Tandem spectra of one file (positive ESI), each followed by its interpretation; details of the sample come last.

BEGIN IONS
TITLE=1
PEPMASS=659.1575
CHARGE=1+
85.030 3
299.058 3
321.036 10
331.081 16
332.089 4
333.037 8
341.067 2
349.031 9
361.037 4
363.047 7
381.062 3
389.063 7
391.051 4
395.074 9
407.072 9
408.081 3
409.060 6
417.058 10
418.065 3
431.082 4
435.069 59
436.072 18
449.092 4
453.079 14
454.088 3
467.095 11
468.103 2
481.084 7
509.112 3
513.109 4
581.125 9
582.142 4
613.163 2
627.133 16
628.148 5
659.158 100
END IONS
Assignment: Likely formula C29H32O16 ([M+Na]+, ion C29H32NaO16+). Estimated probability 0.93. tR 3.3 min.
Assigned peaks: m/z 659.158 C29H32NaO16+ (precursor) | m/z 627.133 C28H28NaO15+ (loss of CH4O) | m/z 509.112 C17H26NaO16+ | m/z 481.084 C17H21O16+ | m/z 467.095 C22H20NaO10+ | m/z 453.079 C21H18NaO10+ | m/z 435.069 C21H16NaO9+ | m/z 417.058 C21H14NaO8+ | m/z 395.074 C19H16NaO8+ | m/z 391.051 C14H15O13+ | m/z 389.063 C20H14NaO7+ | m/z 381.062 C20H13O8+ | m/z 363.047 C18H12NaO7+ | m/z 361.037 C11H14NaO12+ | m/z 349.031 C17H10NaO7+ | m/z 333.037 C17H10NaO6+ | m/z 331.081 C17H15O7+ | m/z 299.058 C7H16NaO11+

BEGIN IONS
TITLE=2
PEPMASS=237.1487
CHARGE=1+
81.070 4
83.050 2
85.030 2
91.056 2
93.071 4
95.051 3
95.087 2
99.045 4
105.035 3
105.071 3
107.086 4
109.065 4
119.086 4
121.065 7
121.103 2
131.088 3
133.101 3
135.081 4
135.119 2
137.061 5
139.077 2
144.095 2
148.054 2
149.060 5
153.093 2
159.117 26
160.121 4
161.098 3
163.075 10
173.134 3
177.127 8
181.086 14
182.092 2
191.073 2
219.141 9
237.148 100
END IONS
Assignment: The ion is C14H21O3+. Estimated probability 1.00. tR 3.3 min.
Assigned peaks: m/z 237.148 C14H21O3+ (precursor) | m/z 181.086 C10H13O3+ (loss of C4H8) | m/z 177.127 C12H17O+ (loss of C2H4O2) | m/z 163.075 C10H11O2+ (loss of C4H10O) | m/z 159.117 C12H15+ (loss of C2H6O3) | m/z 149.060 C9H9O2+ (loss of C5H12O) | m/z 135.081 C9H11O+ | m/z 133.101 C10H13+ | m/z 121.065 C8H9O+ | m/z 119.086 C9H11+ | m/z 109.065 C7H9O+ | m/z 107.086 C8H11+ | m/z 99.045 C5H7O2+ | m/z 95.087 C7H11+ | m/z 93.071 C7H9+ | m/z 83.050 C5H7O+ | m/z 81.070 C6H9+

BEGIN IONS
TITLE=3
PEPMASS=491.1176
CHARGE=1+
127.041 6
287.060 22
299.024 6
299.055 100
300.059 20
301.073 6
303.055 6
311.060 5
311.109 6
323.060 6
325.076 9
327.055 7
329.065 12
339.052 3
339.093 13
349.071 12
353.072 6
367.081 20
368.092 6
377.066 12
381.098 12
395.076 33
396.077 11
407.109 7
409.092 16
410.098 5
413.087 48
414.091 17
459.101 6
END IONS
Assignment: Likely formula C23H22O12 ([M+H]+, ion C23H23O12+). Estimated probability 0.96. tR 3.4 min.
Assigned peaks: m/z 413.087 C21H17O9+ (loss of C2H6O3) | m/z 409.092 C22H17O8+ (loss of CH6O4) | m/z 395.076 C21H15O8+ (loss of C2H8O4) | m/z 381.098 C21H17O7+ | m/z 377.066 C21H13O7+ | m/z 367.081 C20H15O7+ | m/z 353.072 C12H17O12+ | m/z 349.071 C20H13O6+ | m/z 329.065 C17H13O7+ | m/z 327.055 C10H15O12+ | m/z 325.076 C11H17O11+ | m/z 311.109 C22H15O2+ | m/z 311.060 C10H15O11+ | m/z 299.055 C16H11O6+ | m/z 299.024 C8H11O12+ | m/z 287.060 C8H15O11+

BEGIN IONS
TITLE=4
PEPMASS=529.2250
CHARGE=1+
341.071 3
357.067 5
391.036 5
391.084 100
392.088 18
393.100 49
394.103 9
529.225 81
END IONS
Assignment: Likely formula C23H38O12 ([M+Na]+, ion C23H38NaO12+). Estimated probability 0.96. tR 3.4 min.
Assigned peaks: m/z 529.225 C23H38NaO12+ (precursor) | m/z 393.100 C13H22NaO12+ | m/z 391.084 C13H20NaO12+

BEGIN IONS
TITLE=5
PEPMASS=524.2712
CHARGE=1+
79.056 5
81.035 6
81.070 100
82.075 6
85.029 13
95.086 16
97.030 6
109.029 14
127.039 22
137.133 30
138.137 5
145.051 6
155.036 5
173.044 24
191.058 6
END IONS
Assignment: Level 3: related to the [M+NH4]+ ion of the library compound, CC(C)=CCCC(C)=CCOC1OC(COC2OCC(O)(CO)C2O)C(O)C(O)C1O, with +C2H2O2 (+58.0055 Da). That gives C23H38O12 ([M+NH4]+). Treat the relationship as a lead only. tR 3.4 min.
Assigned peaks: m/z 173.044 C7H9O5+ | m/z 137.133 C10H17+ | m/z 127.039 C6H7O3+ | m/z 95.086 C7H11+ | m/z 85.029 C4H5O2+ | m/z 81.070 C6H9+

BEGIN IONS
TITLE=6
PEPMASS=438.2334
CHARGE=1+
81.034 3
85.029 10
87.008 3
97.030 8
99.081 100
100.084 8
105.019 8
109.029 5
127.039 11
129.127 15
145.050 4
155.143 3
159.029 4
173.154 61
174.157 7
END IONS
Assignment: Likely formula C19H32O10 ([M+NH4]+, ion C19H36NO10+). Estimated probability 0.97. tR 3.4 min.
Assigned peaks: m/z 173.154 C10H21O2+ | m/z 145.050 C6H9O4+ | m/z 129.127 C8H17O+ | m/z 127.039 C6H7O3+ | m/z 109.029 C6H5O2+ | m/z 105.019 C3H5O4+ | m/z 99.081 C6H11O+ | m/z 85.029 C4H5O2+

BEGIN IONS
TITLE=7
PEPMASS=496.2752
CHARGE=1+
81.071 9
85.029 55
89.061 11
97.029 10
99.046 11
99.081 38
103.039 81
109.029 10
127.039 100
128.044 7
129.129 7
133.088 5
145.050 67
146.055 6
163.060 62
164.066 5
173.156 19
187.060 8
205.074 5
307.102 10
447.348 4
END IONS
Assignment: Likely formula C22H38O11 ([M+NH4]+, ion C22H42NO11+). Estimated probability 0.97. tR 3.4 min.
Assigned peaks: m/z 307.102 C12H19O9+ | m/z 187.060 C8H11O5+ | m/z 163.060 C6H11O5+ | m/z 145.050 C6H9O4+ | m/z 127.039 C6H7O3+ | m/z 109.029 C6H5O2+ | m/z 103.039 C4H7O3+ | m/z 99.081 C6H11O+ | m/z 97.029 C5H5O2+ | m/z 85.029 C4H5O2+

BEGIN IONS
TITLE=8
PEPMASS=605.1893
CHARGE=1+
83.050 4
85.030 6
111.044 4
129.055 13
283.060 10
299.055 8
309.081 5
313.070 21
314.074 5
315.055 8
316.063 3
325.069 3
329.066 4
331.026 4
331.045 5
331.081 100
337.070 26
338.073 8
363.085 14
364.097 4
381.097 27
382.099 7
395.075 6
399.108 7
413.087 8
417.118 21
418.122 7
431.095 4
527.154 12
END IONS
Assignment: Likely formula C29H32O14 ([M+H]+, ion C29H33O14+). Estimated probability 0.96. tR 3.5 min.
Assigned peaks: m/z 527.154 C27H27O11+ (loss of C2H6O3) | m/z 417.118 C21H21O9+ | m/z 413.087 C21H17O9+ | m/z 399.108 C21H19O8+ | m/z 395.075 C21H15O8+ | m/z 381.097 C21H17O7+ | m/z 363.085 C21H15O6+ | m/z 337.070 C19H13O6+ | m/z 331.081 C17H15O7+ | m/z 331.045 C16H11O8+ | m/z 315.055 C9H15O12+ | m/z 313.070 C17H13O6+ | m/z 309.081 C11H17O10+ | m/z 299.055 C16H11O6+ | m/z 283.060 C16H11O5+ | m/z 129.055 C6H9O3+ | m/z 111.044 C6H7O2+

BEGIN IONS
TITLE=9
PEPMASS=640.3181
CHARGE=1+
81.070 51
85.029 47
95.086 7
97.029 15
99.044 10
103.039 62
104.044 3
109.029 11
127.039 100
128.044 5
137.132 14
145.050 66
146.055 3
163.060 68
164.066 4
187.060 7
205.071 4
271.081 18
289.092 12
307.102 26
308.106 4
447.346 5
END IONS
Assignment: Likely formula C28H46O15 ([M+NH4]+, ion C28H50NO15+). Estimated probability 0.96. tR 3.5 min.
Assigned peaks: m/z 307.102 C12H19O9+ | m/z 289.092 C12H17O8+ | m/z 271.081 C12H15O7+ | m/z 205.071 C8H13O6+ | m/z 187.060 C8H11O5+ | m/z 163.060 C6H11O5+ | m/z 145.050 C6H9O4+ | m/z 137.132 C10H17+ | m/z 127.039 C6H7O3+ | m/z 109.029 C6H5O2+ | m/z 103.039 C4H7O3+ | m/z 99.044 C5H7O2+ | m/z 97.029 C5H5O2+ | m/z 95.086 C7H11+ | m/z 85.029 C4H5O2+ | m/z 81.070 C6H9+

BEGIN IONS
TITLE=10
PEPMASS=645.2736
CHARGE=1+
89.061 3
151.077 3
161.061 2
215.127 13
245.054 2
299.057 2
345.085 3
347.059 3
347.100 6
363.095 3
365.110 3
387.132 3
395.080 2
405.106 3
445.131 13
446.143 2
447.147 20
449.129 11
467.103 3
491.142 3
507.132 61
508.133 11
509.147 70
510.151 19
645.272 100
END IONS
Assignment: Likely formula C28H46O15 ([M+Na]+, ion C28H46NaO15+). Class: Saccharolipids. Estimated probability 0.93. tR 3.5 min.
Assigned peaks: m/z 645.272 C28H46NaO15+ (precursor) | m/z 509.147 C18H30NaO15+ | m/z 507.132 C18H28NaO15+ | m/z 447.147 C17H28NaO12+ | m/z 445.131 C17H26NaO12+ | m/z 365.110 C14H21O11+ | m/z 347.059 C11H16NaO11+ | m/z 215.127 C11H19O4+

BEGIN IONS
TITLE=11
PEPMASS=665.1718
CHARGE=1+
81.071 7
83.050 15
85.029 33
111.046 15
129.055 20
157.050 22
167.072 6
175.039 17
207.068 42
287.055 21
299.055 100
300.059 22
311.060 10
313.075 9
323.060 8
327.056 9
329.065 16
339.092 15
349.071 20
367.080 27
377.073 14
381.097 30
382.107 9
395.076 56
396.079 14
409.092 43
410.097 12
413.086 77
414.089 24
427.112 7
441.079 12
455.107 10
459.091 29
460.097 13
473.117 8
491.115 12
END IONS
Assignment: Likely formula C30H32O17 ([M+H]+, ion C30H33O17+). Estimated probability 0.93. tR 3.6 min.
Assigned peaks: m/z 459.091 C22H19O11+ | m/z 413.086 C21H17O9+ | m/z 409.092 C22H17O8+ | m/z 395.076 C21H15O8+ | m/z 381.097 C21H17O7+ | m/z 377.073 C14H17O12+ | m/z 367.080 C20H15O7+ | m/z 349.071 C20H13O6+ | m/z 339.092 C12H19O11+ | m/z 329.065 C17H13O7+ | m/z 327.056 C10H15O12+ | m/z 323.060 C11H15O11+ | m/z 311.060 C10H15O11+ | m/z 299.055 C16H11O6+ | m/z 287.055 C15H11O6+ | m/z 175.039 C10H7O3+ | m/z 157.050 C7H9O4+ | m/z 129.055 C6H9O3+ | m/z 85.029 C4H5O2+ | m/z 83.050 C5H7O+

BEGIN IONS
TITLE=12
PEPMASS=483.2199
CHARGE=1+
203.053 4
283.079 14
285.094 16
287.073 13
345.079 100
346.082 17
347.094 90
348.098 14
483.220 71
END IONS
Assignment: Likely formula C22H36O10 ([M+Na]+, ion C22H36NaO10+). Estimated probability 0.99. tR 3.6 min.
Chance of each structure for C22H36O10 [M+Na]+: 30% C=CC(C)(CCC=C(C)C)OC1OC(COC(=O)CC(C)(O)CC(=O)O)C(O)C(O)C1O | 70% not listed
Assigned peaks: m/z 483.220 C22H36NaO10+ (precursor) | m/z 347.094 C12H20NaO10+ | m/z 345.079 C12H18NaO10+ | m/z 287.073 C10H16NaO8+ | m/z 285.094 C11H18NaO7+ | m/z 283.079 C11H16NaO7+

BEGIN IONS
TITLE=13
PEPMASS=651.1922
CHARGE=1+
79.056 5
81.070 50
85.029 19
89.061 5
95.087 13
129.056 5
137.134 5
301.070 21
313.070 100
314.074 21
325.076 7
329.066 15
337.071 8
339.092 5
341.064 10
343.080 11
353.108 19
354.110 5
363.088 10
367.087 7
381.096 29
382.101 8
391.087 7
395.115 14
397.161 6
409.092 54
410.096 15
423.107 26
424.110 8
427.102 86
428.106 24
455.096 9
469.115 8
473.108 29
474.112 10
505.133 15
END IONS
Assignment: Likely formula C30H34O16 ([M+H]+, ion C30H35O16+). Estimated probability 0.98. tR 3.6 min.
Assigned peaks: m/z 505.133 C24H25O12+ | m/z 473.108 C23H21O11+ | m/z 469.115 C24H21O10+ | m/z 455.096 C23H19O10+ | m/z 427.102 C22H19O9+ | m/z 423.107 C23H19O8+ | m/z 409.092 C22H17O8+ | m/z 391.087 C15H19O12+ | m/z 381.096 C21H17O7+ | m/z 367.087 C13H19O12+ | m/z 363.088 C21H15O6+ | m/z 353.108 C13H21O11+ | m/z 343.080 C18H15O7+ | m/z 339.092 C12H19O11+ | m/z 337.071 C19H13O6+ | m/z 329.066 C17H13O7+ | m/z 325.076 C11H17O11+ | m/z 313.070 C17H13O6+ | m/z 301.070 C16H13O6+ | m/z 85.029 C4H5O2+ | m/z 81.070 C6H9+

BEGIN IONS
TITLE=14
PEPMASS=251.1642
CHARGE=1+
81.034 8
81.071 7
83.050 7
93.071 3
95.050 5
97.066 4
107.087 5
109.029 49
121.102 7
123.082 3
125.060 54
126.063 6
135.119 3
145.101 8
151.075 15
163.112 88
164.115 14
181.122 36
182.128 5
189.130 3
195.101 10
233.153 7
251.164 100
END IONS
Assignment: The ion is C15H23O3+. Estimated probability 1.00. tR 3.6 min.
Assigned peaks: m/z 251.164 C15H23O3+ (precursor) | m/z 233.153 C15H21O2+ (loss of H2O) | m/z 195.101 C11H15O3+ (loss of C4H8) | m/z 181.122 C11H17O2+ (loss of C4H6O) | m/z 163.112 C11H15O+ (loss of C4H8O2) | m/z 151.075 C9H11O2+ | m/z 145.101 C11H13+ | m/z 125.060 C7H9O2+ | m/z 121.102 C9H13+ | m/z 109.029 C6H5O2+ | m/z 95.050 C6H7O+ | m/z 83.050 C5H7O+ | m/z 81.071 C6H9+ | m/z 81.034 C5H5O+

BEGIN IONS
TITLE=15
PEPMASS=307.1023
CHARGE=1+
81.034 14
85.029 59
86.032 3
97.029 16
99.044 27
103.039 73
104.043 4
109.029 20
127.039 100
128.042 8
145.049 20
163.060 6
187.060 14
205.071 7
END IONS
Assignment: The ion is C12H19O9+. Estimated probability 1.00. tR 3.6 min.
Assigned peaks: m/z 205.071 C8H13O6+ | m/z 187.060 C8H11O5+ | m/z 163.060 C6H11O5+ | m/z 145.049 C6H9O4+ | m/z 127.039 C6H7O3+ | m/z 109.029 C6H5O2+ | m/z 103.039 C4H7O3+ | m/z 99.044 C5H7O2+ | m/z 97.029 C5H5O2+ | m/z 85.029 C4H5O2+ | m/z 81.034 C5H5O+

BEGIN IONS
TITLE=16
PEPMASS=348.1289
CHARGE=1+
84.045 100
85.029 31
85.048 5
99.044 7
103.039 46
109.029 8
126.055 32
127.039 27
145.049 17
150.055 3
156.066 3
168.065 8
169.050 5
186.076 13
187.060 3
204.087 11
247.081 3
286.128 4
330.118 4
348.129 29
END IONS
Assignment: The ion is C14H22NO9+. Estimated probability 0.98. tR 3.6 min.
Assigned peaks: m/z 348.129 C14H22NO9+ (precursor) | m/z 286.128 C13H20NO6+ (loss of CH2O3) | m/z 204.087 C8H14NO5+ | m/z 186.076 C8H12NO4+ | m/z 169.050 C8H9O4+ | m/z 168.065 C8H10NO3+ | m/z 145.049 C6H9O4+ | m/z 127.039 C6H7O3+ | m/z 126.055 C6H8NO2+ | m/z 109.029 C6H5O2+ | m/z 103.039 C4H7O3+ | m/z 99.044 C5H7O2+ | m/z 85.029 C4H5O2+ | m/z 84.045 C4H6NO+

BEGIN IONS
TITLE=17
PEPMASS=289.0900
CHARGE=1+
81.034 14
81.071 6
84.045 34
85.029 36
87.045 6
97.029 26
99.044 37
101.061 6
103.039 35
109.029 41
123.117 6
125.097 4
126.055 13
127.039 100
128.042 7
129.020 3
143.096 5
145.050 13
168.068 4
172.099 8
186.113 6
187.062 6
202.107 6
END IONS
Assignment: The ion is C12H17O8+. Estimated probability 1.00. tR 3.6 min.
Assigned peaks: m/z 145.050 C6H9O4+ | m/z 127.039 C6H7O3+ | m/z 123.117 C9H15+ | m/z 109.029 C6H5O2+ | m/z 103.039 C4H7O3+ | m/z 99.044 C5H7O2+ | m/z 97.029 C5H5O2+ | m/z 85.029 C4H5O2+ | m/z 81.071 C6H9+ | m/z 81.034 C5H5O+

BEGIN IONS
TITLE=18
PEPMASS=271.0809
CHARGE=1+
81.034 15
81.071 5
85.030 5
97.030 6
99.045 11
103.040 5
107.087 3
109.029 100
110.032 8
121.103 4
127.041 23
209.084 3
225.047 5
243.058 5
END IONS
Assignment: The ion is C12H15O7+. Another ion of the same compound would help confirm this. Estimated probability 0.95. tR 3.7 min.
Assigned peaks: m/z 109.029 C6H5O2+ | m/z 99.045 C5H7O2+ | m/z 81.034 C5H5O+

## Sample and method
Species: Zea mays
Acquired on: Q-Exactive
Method: Q-Exactive LC-MS/MS
Health: infected
Project: 3D-Maize I
